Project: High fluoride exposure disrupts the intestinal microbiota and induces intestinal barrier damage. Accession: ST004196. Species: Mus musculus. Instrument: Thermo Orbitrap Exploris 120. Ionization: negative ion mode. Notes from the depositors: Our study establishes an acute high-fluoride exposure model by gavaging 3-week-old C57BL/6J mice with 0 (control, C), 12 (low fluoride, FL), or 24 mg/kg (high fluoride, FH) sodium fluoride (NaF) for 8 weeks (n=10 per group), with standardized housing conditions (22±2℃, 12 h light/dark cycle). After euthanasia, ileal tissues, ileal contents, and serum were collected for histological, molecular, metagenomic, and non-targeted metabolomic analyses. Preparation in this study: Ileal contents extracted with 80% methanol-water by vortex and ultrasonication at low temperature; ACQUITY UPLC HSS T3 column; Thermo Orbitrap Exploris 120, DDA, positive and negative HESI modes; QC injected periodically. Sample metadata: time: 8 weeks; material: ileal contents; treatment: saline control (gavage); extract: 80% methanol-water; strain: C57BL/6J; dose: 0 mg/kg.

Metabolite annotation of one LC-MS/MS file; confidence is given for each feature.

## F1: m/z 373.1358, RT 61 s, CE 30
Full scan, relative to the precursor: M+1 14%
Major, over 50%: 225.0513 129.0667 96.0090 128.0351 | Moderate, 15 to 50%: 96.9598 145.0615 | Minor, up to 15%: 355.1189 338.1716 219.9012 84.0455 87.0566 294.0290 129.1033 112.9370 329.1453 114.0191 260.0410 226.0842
Likely formula C14H22N4O8 ([M-H]-, ion C14H21N4O8-). Confidence 0.99.
Chance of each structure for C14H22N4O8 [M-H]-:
- CC(=O)NC(C)C(=O)NC(CC(=O)O)C(=O)NC(CCC(N)=O)C(=O)O (in silico), p=0.16
- NC(=O)CCC(NC(=O)C(CC(=O)O)NC(=O)C1CC(O)CN1)C(=O)O (in silico), p=0.04
- none of these, p=0.80
Peak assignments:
- 225.0513: C9H9N2O5-
- 145.0615: C5H9N2O3-
- 129.1033: C6H13N2O-
- 129.0667: C5H9N2O2-
- 128.0351: C5H6NO3-
- 96.0090: C4H2NO2-
- 87.0566: C3H7N2O-
- 84.0455: C4H6NO-

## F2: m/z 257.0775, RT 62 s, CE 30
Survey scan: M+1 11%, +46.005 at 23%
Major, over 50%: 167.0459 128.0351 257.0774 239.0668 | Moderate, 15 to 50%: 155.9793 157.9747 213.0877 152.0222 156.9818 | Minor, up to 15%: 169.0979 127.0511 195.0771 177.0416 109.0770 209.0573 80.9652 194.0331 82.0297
The ion is C10H13N2O6-. Likely class: Carboxylic acids and derivatives. Confidence 1.00.
Peak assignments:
- 257.0774: precursor
- 239.0668: C10H11N2O5- (loss of H2O)
- 213.0877: C9H13N2O4- (loss of CO2)
- 209.0573: C9H9N2O4- (loss of CH4O2)
- 195.0771: C9H11N2O3- (loss of CH2O3)
- 169.0979: C8H13N2O2- (loss of C2O4)
- 167.0459: C7H7N2O3- (loss of C3H6O3)
- 152.0222: C6H4N2O3-•
- 128.0351: C5H6NO3-
- 127.0511: C5H7N2O2-
- 109.0770: C6H9N2-

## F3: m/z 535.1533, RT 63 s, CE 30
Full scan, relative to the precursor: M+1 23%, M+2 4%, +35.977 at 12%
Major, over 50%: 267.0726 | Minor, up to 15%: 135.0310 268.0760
The ion is C20H23N8O10-. Likely class: Purine nucleosides. Confidence 0.99.
Peak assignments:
- 135.0310: C5H3N4O-

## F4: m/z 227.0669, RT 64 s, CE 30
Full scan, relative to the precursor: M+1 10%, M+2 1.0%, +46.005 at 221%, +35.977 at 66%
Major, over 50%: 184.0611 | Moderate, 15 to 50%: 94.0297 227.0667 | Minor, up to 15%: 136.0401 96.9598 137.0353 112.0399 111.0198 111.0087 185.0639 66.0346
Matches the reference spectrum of deoxyuridine. Formula C9H12N2O5, ion [M-H]-, structure O=c1nc(O)ccn1C1CC(O)C(CO)O1. Class: Nucleosides, nucleotides, and analogues > Pyrimidine nucleosides.
Peak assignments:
- 227.0667: precursor
- 184.0611: C8H10NO4- (loss of HNCO)
- 137.0353: C6H5N2O2- (loss of C3H6O3)
- 136.0401: C7H6NO2- (loss of C2H5NO3)
- 112.0399: C5H6NO2-
- 111.0198: C4H3N2O2- (piece *n1ccc(O)nc1=O)
- 111.0087: C5H3O3-
- 94.0297: C5H4NO-
- 66.0346: C4H4N-

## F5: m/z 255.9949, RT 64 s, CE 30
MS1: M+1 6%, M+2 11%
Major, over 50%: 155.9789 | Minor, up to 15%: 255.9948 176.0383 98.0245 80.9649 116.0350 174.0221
Likely formula C6H11NO6S2 ([M-H]-, ion C6H10NO6S2-). Likely class: Fatty Acyls. Confidence 1.00.
Chance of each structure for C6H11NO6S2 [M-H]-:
- O=C(O)CCC(=O)NCCSS(=O)(=O)O (in silico), p=0.23
- none of these, p=0.77
Peak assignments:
- 255.9948: precursor
- 176.0383: C6H10NO3S- (loss of SO3)
- 155.9789: C2H6NO3S2-
- 98.0245: C4H4NO2-

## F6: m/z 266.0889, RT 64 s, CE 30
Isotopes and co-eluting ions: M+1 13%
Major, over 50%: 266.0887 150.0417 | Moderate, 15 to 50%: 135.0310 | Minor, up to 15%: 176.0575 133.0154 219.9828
The ion is C10H12N5O4-. Confidence 1.00.
Peak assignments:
- 266.0887: precursor
- 176.0575: C7H6N5O- (loss of C3H6O3)
- 150.0417: C5H4N5O-
- 135.0310: C5H3N4O-

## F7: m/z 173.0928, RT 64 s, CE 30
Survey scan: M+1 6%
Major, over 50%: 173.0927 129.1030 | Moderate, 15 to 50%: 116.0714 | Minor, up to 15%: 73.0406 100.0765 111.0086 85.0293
The ion is C7H13N2O3-. Likely class: Carboxylic acids and derivatives. Confidence 1.00.
Peak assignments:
- 173.0927: precursor
- 129.1030: C6H13N2O- (loss of CO2)
- 116.0714: C5H10NO2- (loss of C2H3NO)
- 73.0406: C2H5N2O-

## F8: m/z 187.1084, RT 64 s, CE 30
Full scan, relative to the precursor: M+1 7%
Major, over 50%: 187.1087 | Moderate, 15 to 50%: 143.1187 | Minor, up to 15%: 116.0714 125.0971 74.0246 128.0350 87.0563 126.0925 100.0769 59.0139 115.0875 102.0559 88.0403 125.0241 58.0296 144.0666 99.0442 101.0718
The ion is C8H15N2O3-. Likely class: Carboxylic acids and derivatives. Confidence 1.00.
Peak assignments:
- 187.1087: precursor
- 143.1187: C7H15N2O- (loss of CO2)
- 128.0350: C5H6NO3- (loss of C3H9N)
- 116.0714: C5H10NO2- (loss of C3H5NO)
- 74.0246: C2H4NO2-

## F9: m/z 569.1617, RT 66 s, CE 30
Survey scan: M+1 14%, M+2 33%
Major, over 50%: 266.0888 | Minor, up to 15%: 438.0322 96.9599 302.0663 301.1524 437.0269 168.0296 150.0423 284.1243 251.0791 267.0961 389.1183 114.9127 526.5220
The ion is C20H26ClN10O8-. Another ion of the same compound would help confirm this. Confidence 0.94.

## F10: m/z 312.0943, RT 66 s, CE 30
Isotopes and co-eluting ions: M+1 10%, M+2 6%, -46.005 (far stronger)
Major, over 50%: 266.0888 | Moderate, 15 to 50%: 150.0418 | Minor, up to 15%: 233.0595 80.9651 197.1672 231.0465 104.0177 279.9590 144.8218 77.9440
The ion is C11H14N5O6-. Another ion of the same compound would help confirm this. Confidence 0.97.
Peak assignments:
- 266.0888: C10H12N5O4- (loss of CH2O2)
- 150.0418: C5H4N5O-

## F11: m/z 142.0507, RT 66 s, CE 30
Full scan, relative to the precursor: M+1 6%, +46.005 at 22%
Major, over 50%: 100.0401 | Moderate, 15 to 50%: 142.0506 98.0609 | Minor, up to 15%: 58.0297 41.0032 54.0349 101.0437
Likely formula C6H9NO3 ([M-H]-, ion C6H8NO3-). Likely class: Carboxylic acids and derivatives. Confidence 0.99.
Chance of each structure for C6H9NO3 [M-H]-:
- 1-acetylazetidine-2-carboxylic acid, CC(=O)N1CCC1C(=O)O, p=0.18
- 1-acetamidocyclopropane-1-carboxylic acid, CC(=O)NC1(C(=O)O)CC1, p=0.06
- 2-acetamidobut-2-enoic acid, CC=C(NC(C)=O)C(=O)O, p=0.04
- none of these, p=0.72
Peak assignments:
- 142.0506: precursor
- 100.0401: C4H6NO2- (loss of C2H2O)
- 98.0609: C5H8NO- (loss of CO2)
- 58.0297: C2H4NO- (loss of C4H4O2)

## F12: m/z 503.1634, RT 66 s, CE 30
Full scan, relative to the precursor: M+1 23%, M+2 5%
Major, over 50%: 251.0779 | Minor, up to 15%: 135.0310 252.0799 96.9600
The ion is C20H23N8O8-. Confidence 0.98.
Peak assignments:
- 251.0779: C10H11N4O4-
- 135.0310: C5H3N4O-

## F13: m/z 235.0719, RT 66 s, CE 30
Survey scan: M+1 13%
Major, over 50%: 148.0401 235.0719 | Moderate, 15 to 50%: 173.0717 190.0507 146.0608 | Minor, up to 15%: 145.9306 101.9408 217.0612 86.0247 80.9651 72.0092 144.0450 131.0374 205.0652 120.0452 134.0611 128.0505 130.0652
Likely formula C11H12N2O4 ([M-H]-, ion C11H11N2O4-). Confidence 1.00.
Chance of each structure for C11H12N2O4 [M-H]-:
- Formylkynurenine, NC(CC(=O)c1ccccc1NC=O)C(=O)O, p=0.36
- 3-(3-hydroxy-2-oxo-2,3-dihydro-1H-indol-3-yl)-alanine, NC(CC1(O)C(=O)Nc2ccccc21)C(=O)O, p=0.24
- 2-amino-3-(1-hydroxy-2-oxo-3H-indol-3-yl)propanoic acid, NC(CC1C(=O)N(O)c2ccccc21)C(=O)O, p=0.10
- O=C(O)C1CC2(O)c3ccccc3NC2(O)N1, p=0.09
- O=C(O)C1CC2c3ccccc3N(O)C2(O)N1, p=0.08
- none of these, p=0.13
Peak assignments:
- 235.0719: precursor
- 217.0612: C11H9N2O3- (loss of H2O)
- 190.0507: C10H8NO3- (loss of CH3NO)
- 173.0717: C10H9N2O- (loss of CH2O3)
- 148.0401: C8H6NO2- (loss of C3H5NO2)
- 146.0608: C9H8NO- (loss of C2H3NO3)
- 144.0450: C9H6NO- (loss of C2H5NO3)
- 86.0247: C3H4NO2-
- 72.0092: C2H2NO2-

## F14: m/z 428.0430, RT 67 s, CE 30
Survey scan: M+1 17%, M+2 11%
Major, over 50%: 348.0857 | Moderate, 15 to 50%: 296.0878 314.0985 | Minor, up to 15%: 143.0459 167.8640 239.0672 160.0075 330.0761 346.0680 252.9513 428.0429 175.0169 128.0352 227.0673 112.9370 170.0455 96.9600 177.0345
Likely formula C12H19N3O10S2 ([M-H]-, ion C12H18N3O10S2-). Likely class: Carboxylic acids and derivatives. Confidence 0.98.
Chance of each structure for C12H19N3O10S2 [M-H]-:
- CC(=O)NC(CCC(=O)NC(CSS(=O)(=O)O)C(=O)NCC(=O)O)C(=O)O (in silico), p=0.22
- none of these, p=0.78
Peak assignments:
- 428.0429: precursor
- 348.0857: C12H18N3O7S- (loss of SO3)
- 330.0761: C12H16N3O6S- (loss of H2O4S)
- 314.0985: C12H16N3O7-
- 160.0075: C5H6NO3S-
- 143.0459: C5H7N2O3-
- 128.0352: C5H6NO3-

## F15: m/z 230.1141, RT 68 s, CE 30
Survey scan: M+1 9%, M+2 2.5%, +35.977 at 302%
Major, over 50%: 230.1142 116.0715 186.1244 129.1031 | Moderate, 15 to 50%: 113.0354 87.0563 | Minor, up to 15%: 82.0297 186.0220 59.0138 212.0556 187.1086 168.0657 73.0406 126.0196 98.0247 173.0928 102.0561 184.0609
The ion is C9H16N3O4-. Likely class: Carboxylic acids and derivatives. Confidence 1.00.
Peak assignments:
- 230.1142: precursor
- 187.1086: C8H15N2O3- (loss of HNCO)
- 186.1244: C8H16N3O2- (loss of CO2)
- 168.0657: C8H10NO3- (loss of CH6N2O)
- 129.1031: C6H13N2O-
- 116.0715: C5H10NO2-
- 113.0354: C4H5N2O2-
- 87.0563: C3H7N2O-
- 82.0297: C4H4NO-
- 73.0406: C2H5N2O-
- 59.0138: C2H3O2-

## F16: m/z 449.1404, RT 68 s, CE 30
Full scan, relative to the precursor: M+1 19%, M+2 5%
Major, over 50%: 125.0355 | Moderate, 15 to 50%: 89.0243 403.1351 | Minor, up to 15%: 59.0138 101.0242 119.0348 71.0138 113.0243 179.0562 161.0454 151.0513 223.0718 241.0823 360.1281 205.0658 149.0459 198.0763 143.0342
Ion formula probably C17H25N2O12-. Confidence 0.66.
Peak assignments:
- 403.1351: C16H23N2O10- (loss of CH2O2)
- 179.0562: C6H11O6-
- 161.0454: C6H9O5-
- 151.0513: C7H7N2O2-
- 125.0355: C5H5N2O2-
- 119.0348: C4H7O4-
- 113.0243: C5H5O3-
- 101.0242: C4H5O3-
- 89.0243: C3H5O3-
- 71.0138: C3H3O2-
- 59.0138: C2H3O2-

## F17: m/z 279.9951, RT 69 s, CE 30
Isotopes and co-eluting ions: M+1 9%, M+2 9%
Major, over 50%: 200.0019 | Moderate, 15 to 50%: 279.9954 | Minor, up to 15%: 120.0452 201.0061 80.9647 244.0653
Likely formula C8H11NO6S2 ([M-H]-, ion C8H10NO6S2-). Likely class: Benzene and substituted derivatives. Confidence 0.99.
Peak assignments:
- 279.9954: precursor
- 200.0019: C7H6NO4S- (loss of CH4O2S)

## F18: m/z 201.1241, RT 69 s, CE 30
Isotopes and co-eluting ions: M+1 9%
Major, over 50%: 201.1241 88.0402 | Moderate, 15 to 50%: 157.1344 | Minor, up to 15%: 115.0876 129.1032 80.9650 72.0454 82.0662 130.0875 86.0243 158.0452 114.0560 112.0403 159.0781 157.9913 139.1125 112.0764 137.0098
The ion is C9H17N2O3-. Likely class: Carboxylic acids and derivatives. Confidence 1.00.
Peak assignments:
- 201.1241: precursor
- 157.1344: C8H17N2O- (loss of CO2)
- 129.1032: C6H13N2O- (loss of C3H4O2)
- 115.0876: C5H11N2O- (loss of C4H6O2)
- 88.0402: C3H6NO2-

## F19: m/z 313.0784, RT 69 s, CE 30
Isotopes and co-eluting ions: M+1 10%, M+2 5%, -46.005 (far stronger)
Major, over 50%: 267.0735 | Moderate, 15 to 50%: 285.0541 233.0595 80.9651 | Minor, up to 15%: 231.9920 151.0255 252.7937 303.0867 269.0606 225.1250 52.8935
The ion is C11H13N4O7-. Likely class: Purine nucleosides. Another ion of the same compound would help confirm this. Confidence 0.98.
Peak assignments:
- 267.0735: C10H11N4O5- (loss of CH2O2)
- 151.0255: C5H3N4O2-

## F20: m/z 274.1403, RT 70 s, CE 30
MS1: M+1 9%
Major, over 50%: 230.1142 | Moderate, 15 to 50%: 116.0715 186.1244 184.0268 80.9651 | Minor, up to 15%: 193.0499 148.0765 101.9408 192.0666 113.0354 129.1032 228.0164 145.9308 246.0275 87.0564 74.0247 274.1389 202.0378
Likely formula C11H21N3O5 ([M-H]-, ion C11H20N3O5-). Confidence 0.99.
Peak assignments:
- 274.1389: precursor
- 230.1142: C9H16N3O4- (loss of C2H4O)
- 192.0666: C10H10NO3- (loss of CH10N2O2)
- 186.1244: C8H16N3O2- (loss of C3H4O3)
- 148.0765: C9H10NO-
- 129.1032: C6H13N2O-
- 116.0715: C5H10NO2-
- 113.0354: C4H5N2O2-
- 87.0564: C3H7N2O-

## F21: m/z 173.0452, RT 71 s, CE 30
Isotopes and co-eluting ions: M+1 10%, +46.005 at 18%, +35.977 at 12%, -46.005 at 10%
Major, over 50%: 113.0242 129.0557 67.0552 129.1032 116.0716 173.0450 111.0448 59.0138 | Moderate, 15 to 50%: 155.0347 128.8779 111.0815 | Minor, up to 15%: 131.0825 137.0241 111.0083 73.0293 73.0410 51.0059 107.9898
The ion is C7H9O5-. Confidence 1.00.
Peak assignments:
- 173.0450: precursor
- 155.0347: C7H7O4- (loss of H2O)
- 137.0241: C7H5O3- (loss of 2 H2O)
- 129.0557: C6H9O3- (loss of CO2)
- 113.0242: C5H5O3- (loss of C2H4O2)
- 111.0448: C6H7O2- (loss of CH2O3)
- 111.0083: C5H3O3- (loss of C2H6O2)
- 73.0293: C3H5O2-
- 67.0552: C5H7-
- 59.0138: C2H3O2-

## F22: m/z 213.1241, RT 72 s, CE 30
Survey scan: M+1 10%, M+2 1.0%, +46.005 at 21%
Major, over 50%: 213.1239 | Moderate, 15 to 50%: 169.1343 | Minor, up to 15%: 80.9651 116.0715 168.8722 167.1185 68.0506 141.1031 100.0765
The ion is C10H17N2O3-. Likely class: Carboxylic acids and derivatives. Confidence 1.00.
Peak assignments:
- 213.1239: precursor
- 169.1343: C9H17N2O- (loss of CO2)
- 167.1185: C9H15N2O- (loss of CH2O2)
- 141.1031: C7H13N2O- (loss of C3H4O2)
- 116.0715: C5H10NO2- (loss of C5H7NO)
- 100.0765: C5H10NO-
- 68.0506: C4H6N-

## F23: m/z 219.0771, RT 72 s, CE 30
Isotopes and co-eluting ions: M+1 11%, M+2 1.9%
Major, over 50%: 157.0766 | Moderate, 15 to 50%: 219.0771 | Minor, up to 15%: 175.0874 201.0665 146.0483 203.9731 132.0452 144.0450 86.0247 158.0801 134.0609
Likely formula C11H12N2O3 ([M-H]-, ion C11H11N2O3-). Confidence 0.99.
Chance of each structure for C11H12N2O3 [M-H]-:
- O=C(O)C1CC2(O)c3ccccc3NC2N1, p=0.30
- Oxindolylalanine, NC(CC1C(=O)Nc2ccccc21)C(=O)O, p=0.20
- O=C(O)C1CC2c3ccccc3NOC2N1, p=0.06
- none of these, p=0.44
Peak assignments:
- 219.0771: precursor
- 201.0665: C11H9N2O2- (loss of H2O)
- 175.0874: C10H11N2O- (loss of CO2)
- 157.0766: C10H9N2- (loss of CH2O3)

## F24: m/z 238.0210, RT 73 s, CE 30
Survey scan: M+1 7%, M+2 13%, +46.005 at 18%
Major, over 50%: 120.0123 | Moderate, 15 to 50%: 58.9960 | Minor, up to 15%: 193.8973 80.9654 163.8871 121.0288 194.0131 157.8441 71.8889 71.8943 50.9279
Likely formula C7H13NO4S2 ([M-H]-, ion C7H12NO4S2-). Likely class: Carboxylic acids and derivatives. Confidence 0.98.
Chance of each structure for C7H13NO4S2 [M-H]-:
- CSC(CC(=O)O)SCC(N)C(=O)O (in silico), p=0.13
- NC(CSCSCCC(=O)O)C(=O)O (in silico), p=0.06
- COC(=O)CCSSCC(N)C(=O)O (in silico), p=0.03
- none of these, p=0.78
Peak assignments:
- 120.0123: C3H6NO2S-
- 58.9960: C2H3S-

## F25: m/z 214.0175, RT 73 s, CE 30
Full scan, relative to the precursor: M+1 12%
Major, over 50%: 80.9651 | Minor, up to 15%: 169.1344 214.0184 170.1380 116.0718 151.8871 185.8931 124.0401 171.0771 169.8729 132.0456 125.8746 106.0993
Likely formula C8H9NO4S ([M-H]-, ion C8H8NO4S-). Confidence 0.97.
Peak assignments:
- 214.0184: precursor
- 80.9651: HO3S-

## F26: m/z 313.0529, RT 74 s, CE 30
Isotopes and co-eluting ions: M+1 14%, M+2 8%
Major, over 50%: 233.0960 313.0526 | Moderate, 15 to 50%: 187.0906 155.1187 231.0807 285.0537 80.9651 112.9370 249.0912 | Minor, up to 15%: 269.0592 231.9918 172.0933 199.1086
Likely formula C9H18N2O6S2 ([M-H]-, ion C9H17N2O6S2-). Likely class: Carboxylic acids and derivatives. Confidence 0.99.
Peak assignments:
- 313.0526: precursor
- 249.0912: C9H17N2O4S- (loss of O2S)
- 233.0960: C9H17N2O3S- (loss of SO3)
- 231.0807: C9H15N2O3S- (loss of H2O3S)
- 187.0906: C8H15N2OS-
- 155.1187: C8H15N2O-
- 112.9370: HO3S2-
- 80.9651: HO3S-

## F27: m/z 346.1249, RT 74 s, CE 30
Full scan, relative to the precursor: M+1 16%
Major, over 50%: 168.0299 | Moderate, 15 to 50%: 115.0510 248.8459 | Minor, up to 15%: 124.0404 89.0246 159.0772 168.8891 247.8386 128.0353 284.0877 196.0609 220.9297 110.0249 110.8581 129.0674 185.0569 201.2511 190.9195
Likely formula C13H21N3O8 ([M-H]-, ion C13H20N3O8-). Confidence 0.97.
Chance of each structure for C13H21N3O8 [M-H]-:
- CC(=O)NC(C(=O)NC(CC(=O)O)C(=O)NC(C)C(=O)O)C(C)O (in silico), p=0.20
- none of these, p=0.80
Peak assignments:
- 168.0299: C7H6NO4-
- 159.0772: C6H11N2O3-
- 128.0353: C5H6NO3-
- 124.0404: C6H6NO2-
- 115.0510: C4H7N2O2-
- 89.0246: C3H5O3-

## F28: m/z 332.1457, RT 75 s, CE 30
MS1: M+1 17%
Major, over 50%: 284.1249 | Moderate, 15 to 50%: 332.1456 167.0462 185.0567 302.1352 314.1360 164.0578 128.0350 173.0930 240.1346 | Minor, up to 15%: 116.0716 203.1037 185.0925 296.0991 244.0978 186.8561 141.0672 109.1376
Likely formula C13H23N3O7 ([M-H]-, ion C13H22N3O7-). Confidence 0.97.
Chance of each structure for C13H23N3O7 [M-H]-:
- Glu-Ser-Val, CC(C)C(NC(=O)C(CO)NC(=O)C(N)CCC(=O)O)C(=O)O, p=0.13
- none of these, p=0.87
Peak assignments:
- 332.1456: precursor
- 314.1360: C13H20N3O6- (loss of H2O)
- 302.1352: C12H20N3O6- (loss of CH2O)
- 284.1249: C12H18N3O5- (loss of CH4O2)
- 240.1346: C11H18N3O3- (loss of C2H4O4)
- 203.1037: C8H15N2O4-
- 185.0925: C8H13N2O3-
- 185.0567: C7H9N2O4-
- 173.0930: C7H13N2O3-
- 167.0462: C7H7N2O3-
- 164.0578: C8H8N2O2-•
- 141.0672: C6H9N2O2-
- 128.0350: C5H6NO3-
- 116.0716: C5H10NO2-

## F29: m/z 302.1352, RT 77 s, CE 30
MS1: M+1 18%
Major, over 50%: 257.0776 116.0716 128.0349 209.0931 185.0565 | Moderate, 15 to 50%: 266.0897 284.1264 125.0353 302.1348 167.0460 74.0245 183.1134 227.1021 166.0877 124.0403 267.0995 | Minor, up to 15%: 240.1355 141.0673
The ion is C12H20N3O6-. Confidence 1.00.
Peak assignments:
- 302.1348: precursor
- 266.0897: C12H14N2O5-•
- 257.0776: C10H13N2O6- (loss of C2H7N)
- 240.1355: C11H18N3O3- (loss of CH2O3)
- 209.0931: C10H13N2O3- (loss of C2H7NO3)
- 185.0565: C7H9N2O4-
- 183.1134: C9H15N2O2-
- 167.0460: C7H7N2O3-
- 166.0877: C9H12NO2-
- 141.0673: C6H9N2O2-
- 128.0349: C5H6NO3-
- 125.0353: C5H5N2O2-
- 124.0403: C6H6NO2-
- 116.0716: C5H10NO2-
- 74.0245: C2H4NO2-
